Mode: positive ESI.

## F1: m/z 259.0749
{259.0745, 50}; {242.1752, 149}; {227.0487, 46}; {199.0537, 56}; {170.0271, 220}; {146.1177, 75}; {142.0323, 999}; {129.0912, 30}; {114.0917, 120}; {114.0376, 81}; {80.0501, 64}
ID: C10H15N2O4S+; most likely C10H14N2O4S as [M+H]+. No structure assigned. Likely class: Carboxylic acids and derivatives. It comes off at 3.5 min.
Annotated peaks: 80.0501 C5H6N+ (loss of C5H9NO4S); 114.0376 C5H8NS+ (loss of C5H7NO4); 114.0917 C6H12NO+ (loss of C4H3NO3S); 142.0323 C6H8NOS+ (loss of C4H7NO3); 170.0271 C7H8NO2S+ (loss of C3H7NO2); 199.0537 C8H11N2O2S+ (loss of C2H4O2); 227.0487 C9H11N2O3S+ (loss of CH4O); 259.0745 C10H15N2O4S+ precursor

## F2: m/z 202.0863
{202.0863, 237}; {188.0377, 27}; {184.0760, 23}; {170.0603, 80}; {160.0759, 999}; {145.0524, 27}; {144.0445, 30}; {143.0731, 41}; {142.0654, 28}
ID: The ion is C12H12NO2+. Likely class: Indoles and derivatives. It comes off at 4.0 min.
Annotated peaks: 160.0759 C10H10NO+ (loss of C2H2O); 170.0603 C11H8NO+ (loss of CH4O); 202.0863 C12H12NO2+ precursor

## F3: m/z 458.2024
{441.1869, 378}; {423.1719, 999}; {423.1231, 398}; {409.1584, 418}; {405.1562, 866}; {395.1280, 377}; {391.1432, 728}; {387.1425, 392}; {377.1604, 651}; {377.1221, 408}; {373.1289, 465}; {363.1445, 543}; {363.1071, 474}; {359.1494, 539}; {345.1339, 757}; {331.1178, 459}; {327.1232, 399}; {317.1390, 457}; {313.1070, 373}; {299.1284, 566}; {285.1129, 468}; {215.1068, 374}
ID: No annotation. It comes off at 5.1 min.

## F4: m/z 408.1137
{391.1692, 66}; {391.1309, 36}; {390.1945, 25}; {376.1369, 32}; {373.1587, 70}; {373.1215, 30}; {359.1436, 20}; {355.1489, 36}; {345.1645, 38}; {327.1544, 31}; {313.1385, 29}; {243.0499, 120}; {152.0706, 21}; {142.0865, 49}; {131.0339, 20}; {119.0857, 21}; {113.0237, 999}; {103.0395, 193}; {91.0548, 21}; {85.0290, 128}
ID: C15H22NO12+; most likely C15H18O12 as [M+NH4]+. No structure assigned. It comes off at 6.4 min.
Annotated peaks: 85.0290 C4H5O2+; 103.0395 C4H7O3+; 113.0237 C5H5O3+; 243.0499 C10H11O7+ (loss of C5H11NO5)

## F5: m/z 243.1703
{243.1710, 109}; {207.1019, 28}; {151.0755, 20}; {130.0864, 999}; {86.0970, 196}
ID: C12H23N2O3+; most likely C12H22N2O3 as [M+H]+. No structure assigned. Likely class: Carboxylic acids and derivatives. It comes off at 3.8 min.
Annotated peaks: 86.0970 C5H12N+ (loss of C7H11NO3); 130.0864 C6H12NO2+ (loss of C6H11NO); 243.1710 C12H23N2O3+ precursor

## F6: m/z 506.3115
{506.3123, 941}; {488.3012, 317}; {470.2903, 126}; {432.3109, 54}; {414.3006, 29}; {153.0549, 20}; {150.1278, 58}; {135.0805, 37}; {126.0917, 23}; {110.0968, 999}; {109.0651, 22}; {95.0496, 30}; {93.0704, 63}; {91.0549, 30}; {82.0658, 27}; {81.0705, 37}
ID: Best ion formula, uncertain: C28H44NO7+. It comes off at 6.1 min.
Annotated peaks: 93.0704 C7H9+; 110.0968 C7H12N+; 150.1278 C10H16N+; 470.2903 C28H40NO5+ (loss of 2 H2O); 488.3012 C28H42NO6+ (loss of H2O); 506.3123 C28H44NO7+ precursor

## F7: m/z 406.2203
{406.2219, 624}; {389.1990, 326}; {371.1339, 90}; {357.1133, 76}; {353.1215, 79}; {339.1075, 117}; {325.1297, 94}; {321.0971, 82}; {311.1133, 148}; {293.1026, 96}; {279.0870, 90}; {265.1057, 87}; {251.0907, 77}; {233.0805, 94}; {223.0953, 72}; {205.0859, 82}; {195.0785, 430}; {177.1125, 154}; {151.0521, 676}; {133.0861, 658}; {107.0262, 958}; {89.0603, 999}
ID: C16H37ClNO8+; most likely C16H33ClO8 as [M+NH4]+. No structure assigned. Likely class: Organooxygen compounds. It comes off at 5.1 min.
Possible structures for C16H33ClO8 [M+NH4]+ (probability): OCCOCCOCCOCCOCCOCCOCCOCCCl (47%); other (53%)
Annotated peaks: 89.0603 C4H9O2+; 107.0262 C4H8ClO+; 133.0861 C6H13O3+; 151.0521 C6H12ClO2+; 177.1125 C8H17O4+; 195.0785 C8H16ClO3+; 406.2219 C16H37ClNO8+ precursor

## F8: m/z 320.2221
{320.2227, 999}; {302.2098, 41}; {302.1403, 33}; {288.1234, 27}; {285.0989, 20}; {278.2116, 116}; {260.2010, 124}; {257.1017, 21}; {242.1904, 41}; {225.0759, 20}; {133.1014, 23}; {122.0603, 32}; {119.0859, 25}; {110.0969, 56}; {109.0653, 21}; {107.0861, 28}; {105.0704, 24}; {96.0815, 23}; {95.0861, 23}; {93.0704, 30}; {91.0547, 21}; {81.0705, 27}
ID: C19H30NO3+; most likely C19H29NO3 as [M+H]+. No structure assigned. It comes off at 4.5 min.
Annotated peaks: 81.0705 C6H9+; 91.0547 C7H7+; 93.0704 C7H9+; 95.0861 C7H11+; 96.0815 C6H10N+; 105.0704 C8H9+; 107.0861 C8H11+; 109.0653 C7H9O+; 110.0969 C7H12N+; 119.0859 C9H11+; 122.0603 C7H8NO+ (loss of C12H22O2); 133.1014 C10H13+ (loss of C9H17NO3); 242.1904 C17H24N+ (loss of C2H6O3); 260.2010 C17H26NO+ (loss of C2H4O2); 278.2116 C17H28NO2+ (loss of C2H2O); 320.2227 C19H30NO3+ precursor

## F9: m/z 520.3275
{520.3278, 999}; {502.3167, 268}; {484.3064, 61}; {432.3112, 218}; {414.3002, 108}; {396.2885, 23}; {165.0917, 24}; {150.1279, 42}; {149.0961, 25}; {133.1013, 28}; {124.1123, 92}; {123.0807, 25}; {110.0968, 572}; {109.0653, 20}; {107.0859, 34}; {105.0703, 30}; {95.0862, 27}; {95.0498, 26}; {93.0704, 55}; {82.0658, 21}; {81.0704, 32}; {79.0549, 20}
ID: The ion is C29H46NO7+. It comes off at 6.2 min.
Annotated peaks: 81.0704 C6H9+; 93.0704 C7H9+; 95.0498 C6H7O+; 95.0862 C7H11+; 105.0703 C8H9+; 107.0859 C8H11+; 110.0968 C7H12N+; 123.0807 C8H11O+; 124.1123 C8H14N+; 133.1013 C10H13+; 149.0961 C10H13O+; 150.1279 C10H16N+; 165.0917 C10H13O2+; 432.3112 C26H42NO4+ (loss of C3H4O3); 484.3064 C29H42NO5+ (loss of 2 H2O); 502.3167 C29H44NO6+ (loss of H2O); 520.3278 C29H46NO7+ precursor

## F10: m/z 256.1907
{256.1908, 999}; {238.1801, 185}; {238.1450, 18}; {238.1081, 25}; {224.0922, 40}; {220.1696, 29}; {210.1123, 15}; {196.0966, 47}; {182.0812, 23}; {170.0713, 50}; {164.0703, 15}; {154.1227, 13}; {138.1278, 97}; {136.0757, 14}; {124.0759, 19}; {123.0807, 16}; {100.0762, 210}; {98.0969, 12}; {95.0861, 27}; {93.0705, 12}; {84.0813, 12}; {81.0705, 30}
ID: The ion is C14H26NO3+. It comes off at 4.3 min.
Annotated peaks: 81.0705 C6H9+ (loss of C8H17NO3); 84.0813 C5H10N+ (loss of C9H16O3); 93.0705 C7H9+ (loss of C7H17NO3); 95.0861 C7H11+ (loss of C7H15NO3); 98.0969 C6H12N+ (loss of C8H14O3); 100.0762 C5H10NO+ (loss of C9H16O2); 123.0807 C8H11O+ (loss of C6H15NO2); 124.0759 C7H10NO+ (loss of C7H16O2); 136.0757 C8H10NO+ (loss of C6H16O2); 138.1278 C9H16N+ (loss of C5H10O3); 154.1227 C9H16NO+ (loss of C5H10O2); 220.1696 C14H22NO+ (loss of 2 H2O); 238.1801 C14H24NO2+ (loss of H2O); 256.1908 C14H26NO3+ precursor

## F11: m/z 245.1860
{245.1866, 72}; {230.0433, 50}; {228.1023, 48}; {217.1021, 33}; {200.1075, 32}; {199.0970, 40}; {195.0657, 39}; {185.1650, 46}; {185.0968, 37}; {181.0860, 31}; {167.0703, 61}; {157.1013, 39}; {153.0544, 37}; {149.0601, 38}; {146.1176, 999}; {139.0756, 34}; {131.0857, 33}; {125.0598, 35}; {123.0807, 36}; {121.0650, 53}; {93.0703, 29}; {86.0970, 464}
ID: C12H25N2O3+; most likely C12H24N2O3 as [M+H]+. No structure assigned. Likely class: Carboxylic acids and derivatives. It comes off at 4.3 min.
Possible structures for C12H24N2O3 [M+H]+ (probability): COC(=O)C(CC(C)C)NC(=O)C(N)C(C)C (12%); other (88%)
Annotated peaks: 86.0970 C5H12N+ (loss of C7H13NO3); 121.0650 C8H9O+ (loss of C4H16N2O2); 146.1176 C7H16NO2+ (loss of C5H9NO); 185.1650 C10H21N2O+ (loss of C2H4O2); 245.1866 C12H25N2O3+ precursor

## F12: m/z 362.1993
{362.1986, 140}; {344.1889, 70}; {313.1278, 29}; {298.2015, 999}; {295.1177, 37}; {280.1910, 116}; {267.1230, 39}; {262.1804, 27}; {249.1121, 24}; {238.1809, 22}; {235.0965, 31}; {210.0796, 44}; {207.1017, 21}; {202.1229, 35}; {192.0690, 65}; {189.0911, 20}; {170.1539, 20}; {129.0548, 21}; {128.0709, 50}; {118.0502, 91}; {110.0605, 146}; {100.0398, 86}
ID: Formula only (level 4): C17H31NO5S, [M+H]+. It comes off at 6.2 min.
Annotated peaks: 100.0398 C4H6NO2+; 110.0605 C6H8NO+; 118.0502 C4H8NO3+; 128.0709 C6H10NO2+; 192.0690 C7H14NO3S+ (loss of C10H18O2); 210.0796 C7H16NO4S+ (loss of C10H16O); 280.1910 C16H26NO3+ (loss of CH6O2S); 298.2015 C16H28NO4+ (loss of CH4OS); 362.1986 C17H32NO5S+ precursor

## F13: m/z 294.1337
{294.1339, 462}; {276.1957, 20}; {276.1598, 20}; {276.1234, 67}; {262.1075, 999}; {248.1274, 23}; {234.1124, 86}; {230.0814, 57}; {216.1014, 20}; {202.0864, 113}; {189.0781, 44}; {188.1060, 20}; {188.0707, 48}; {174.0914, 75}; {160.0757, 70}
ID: C15H20NO5+; most likely C15H19NO5 as [M+H]+. No structure assigned. It comes off at 3.9 min.
Annotated peaks: 160.0757 C10H10NO+ (loss of C5H10O4); 174.0914 C11H12NO+ (loss of C4H8O4); 188.0707 C11H10NO2+ (loss of C4H10O3); 202.0864 C12H12NO2+ (loss of C3H8O3); 230.0814 C13H12NO3+ (loss of C2H8O2); 234.1124 C13H16NO3+ (loss of C2H4O2); 262.1075 C14H16NO4+ (loss of CH4O); 276.1234 C15H18NO4+ (loss of H2O); 294.1339 C15H20NO5+ precursor

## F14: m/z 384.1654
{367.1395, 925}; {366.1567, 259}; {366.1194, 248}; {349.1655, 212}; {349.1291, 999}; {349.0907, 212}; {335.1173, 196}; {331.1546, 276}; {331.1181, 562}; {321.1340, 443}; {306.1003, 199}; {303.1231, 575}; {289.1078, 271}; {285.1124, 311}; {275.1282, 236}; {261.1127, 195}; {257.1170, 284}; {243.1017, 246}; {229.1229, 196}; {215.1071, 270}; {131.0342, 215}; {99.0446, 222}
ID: Unknown. It comes off at 4.0 min.

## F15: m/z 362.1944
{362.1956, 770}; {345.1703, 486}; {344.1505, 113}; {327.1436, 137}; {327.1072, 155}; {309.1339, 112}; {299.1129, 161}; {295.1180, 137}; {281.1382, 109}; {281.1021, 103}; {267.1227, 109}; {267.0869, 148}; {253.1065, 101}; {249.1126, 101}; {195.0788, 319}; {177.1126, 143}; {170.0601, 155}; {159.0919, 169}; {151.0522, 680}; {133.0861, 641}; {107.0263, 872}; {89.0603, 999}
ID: C14H33ClNO7+; most likely C14H29ClO7 as [M+NH4]+. No structure assigned. It comes off at 4.7 min.
Possible structures for C14H29ClO7 [M+NH4]+ (probability): OCCOCCOCCOCCOCCOCCOCCCl (43%); other (57%)
Annotated peaks: 89.0603 C4H9O2+; 107.0263 C4H8ClO+; 133.0861 C6H13O3+; 151.0522 C6H12ClO2+; 177.1126 C8H17O4+ (loss of C6H16ClNO3); 195.0788 C8H16ClO3+ (loss of C6H17NO4); 362.1956 C14H33ClNO7+ precursor

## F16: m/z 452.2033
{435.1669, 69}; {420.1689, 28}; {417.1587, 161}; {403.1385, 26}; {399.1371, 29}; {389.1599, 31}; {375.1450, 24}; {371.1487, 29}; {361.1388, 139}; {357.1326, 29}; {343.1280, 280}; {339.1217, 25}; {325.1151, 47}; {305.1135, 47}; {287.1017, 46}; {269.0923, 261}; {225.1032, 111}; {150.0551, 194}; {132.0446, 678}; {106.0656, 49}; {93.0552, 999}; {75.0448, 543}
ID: C21H30N3O8+; most likely C21H26N2O8 as [M+NH4]+. No structure assigned. Likely class: Benzene and substituted derivatives. It comes off at 5.7 min.
Possible structures for C21H26N2O8 [M+NH4]+ (probability): O=C(Nc1ccc(Cc2ccc(NC(=O)OCC(O)CO)cc2)cc1)OCC(O)CO (in silico) (21%); O=C(Nc1ccc(Cc2ccc(NC(=O)OC(CO)CO)cc2)cc1)OC(CO)CO (6%); other (73%)
Annotated peaks: 75.0448 C3H7O2+; 93.0552 C3H9O3+; 106.0656 C7H8N+; 132.0446 C8H6NO+; 150.0551 C8H8NO2+; 225.1032 C14H13N2O+; 305.1135 C15H17N2O5+ (loss of C6H13NO3); 343.1280 C15H21NO8+•

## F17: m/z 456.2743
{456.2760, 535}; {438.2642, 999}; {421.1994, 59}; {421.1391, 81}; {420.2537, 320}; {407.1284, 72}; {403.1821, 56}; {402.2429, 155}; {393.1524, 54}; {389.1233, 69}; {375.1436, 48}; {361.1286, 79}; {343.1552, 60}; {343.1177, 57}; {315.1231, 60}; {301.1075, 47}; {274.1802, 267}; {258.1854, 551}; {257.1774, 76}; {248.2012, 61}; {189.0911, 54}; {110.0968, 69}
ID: The ion is C27H38NO5+. It comes off at 5.9 min.
Annotated peaks: 110.0968 C7H12N+; 189.0911 C12H13O2+; 248.2012 C16H26NO+; 258.1854 C17H24NO+ (loss of C10H14O4); 274.1802 C17H24NO2+ (loss of C10H14O3); 301.1075 C17H17O5+ (loss of C10H21N); 315.1231 C18H19O5+ (loss of C9H19N); 343.1552 C20H23O5+ (loss of C7H15N); 402.2429 C27H32NO2+ (loss of 3 H2O); 420.2537 C27H34NO3+ (loss of 2 H2O); 438.2642 C27H36NO4+ (loss of H2O); 456.2760 C27H38NO5+ precursor

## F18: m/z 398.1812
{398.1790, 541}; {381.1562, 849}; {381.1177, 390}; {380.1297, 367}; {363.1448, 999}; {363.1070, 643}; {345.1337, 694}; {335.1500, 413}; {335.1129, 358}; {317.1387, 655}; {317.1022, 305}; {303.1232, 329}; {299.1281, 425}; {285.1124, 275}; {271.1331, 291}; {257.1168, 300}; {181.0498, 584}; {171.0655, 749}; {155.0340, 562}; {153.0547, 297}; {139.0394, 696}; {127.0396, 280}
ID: Unassigned. It comes off at 4.3 min.

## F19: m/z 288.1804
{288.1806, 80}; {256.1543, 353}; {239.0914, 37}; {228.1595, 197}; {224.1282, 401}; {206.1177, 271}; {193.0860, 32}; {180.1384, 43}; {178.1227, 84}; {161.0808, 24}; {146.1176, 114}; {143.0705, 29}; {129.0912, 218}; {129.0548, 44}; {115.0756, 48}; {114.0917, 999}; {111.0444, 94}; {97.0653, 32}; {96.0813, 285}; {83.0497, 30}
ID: C14H26NO5+; most likely C14H25NO5 as [M+H]+. No structure assigned. Likely class: Fatty Acyls. It comes off at 6.1 min.
Possible structures for C14H25NO5 [M+H]+ (probability): COC(=O)CCCCCNC(=O)CCCCCC(=O)O (in silico) (10%); COC(=O)CCCCCNC(=O)CCCCC(=O)OC (in silico) (5%); other (85%)
Annotated peaks: 96.0813 C6H10N+ (loss of C8H16O5); 111.0444 C6H7O2+ (loss of C8H19NO3); 114.0917 C6H12NO+ (loss of C8H14O4); 115.0756 C6H11O2+ (loss of C8H15NO3); 129.0548 C6H9O3+ (loss of C8H17NO2); 129.0912 C7H13O2+ (loss of C7H13NO3); 146.1176 C7H16NO2+ (loss of C7H10O3); 178.1227 C11H16NO+ (loss of C3H10O4); 180.1384 C11H18NO+ (loss of C3H8O4); 206.1177 C12H16NO2+ (loss of C2H10O3); 224.1282 C12H18NO3+ (loss of C2H8O2); 228.1595 C12H22NO3+ (loss of C2H4O2); 256.1543 C13H22NO4+ (loss of CH4O); 288.1806 C14H26NO5+ precursor

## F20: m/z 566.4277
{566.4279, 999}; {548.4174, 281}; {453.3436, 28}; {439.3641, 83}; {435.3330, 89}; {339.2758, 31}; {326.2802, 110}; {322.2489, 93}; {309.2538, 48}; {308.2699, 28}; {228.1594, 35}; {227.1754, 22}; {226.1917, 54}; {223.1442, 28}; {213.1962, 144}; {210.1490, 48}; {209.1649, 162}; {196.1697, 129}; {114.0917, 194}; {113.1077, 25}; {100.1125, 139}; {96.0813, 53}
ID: C30H56N5O5+; most likely C30H55N5O5 as [M+H]+. No structure assigned. Likely class: Lactams. It comes off at 5.0 min.
Annotated peaks: 96.0813 C6H10N+; 100.1125 C6H14N+; 113.1077 C6H13N2+; 114.0917 C6H12NO+; 196.1697 C12H22NO+; 209.1649 C12H21N2O+; 210.1490 C12H20NO2+; 213.1962 C12H25N2O+; 223.1442 C12H19N2O2+; 226.1917 C12H24N3O+; 227.1754 C12H23N2O2+; 228.1594 C12H22NO3+; 308.2699 C18H34N3O+; 309.2538 C18H33N2O2+; 339.2758 C18H35N4O2+; 548.4174 C30H54N5O4+ (loss of H2O); 566.4279 C30H56N5O5+ precursor

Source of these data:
Source given for the study: environmental samples
Instrument: Q Exactive
Preparation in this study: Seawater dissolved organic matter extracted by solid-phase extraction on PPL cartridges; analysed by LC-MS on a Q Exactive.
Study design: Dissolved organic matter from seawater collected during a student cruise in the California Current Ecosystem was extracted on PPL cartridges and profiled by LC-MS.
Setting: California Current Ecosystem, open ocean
Material: seawater dissolved organic matter
Extract: solid-phase extraction, PPL cartridge
Dataset: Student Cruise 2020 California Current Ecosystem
Keywords: DOM, Ocean, CCE
Accession: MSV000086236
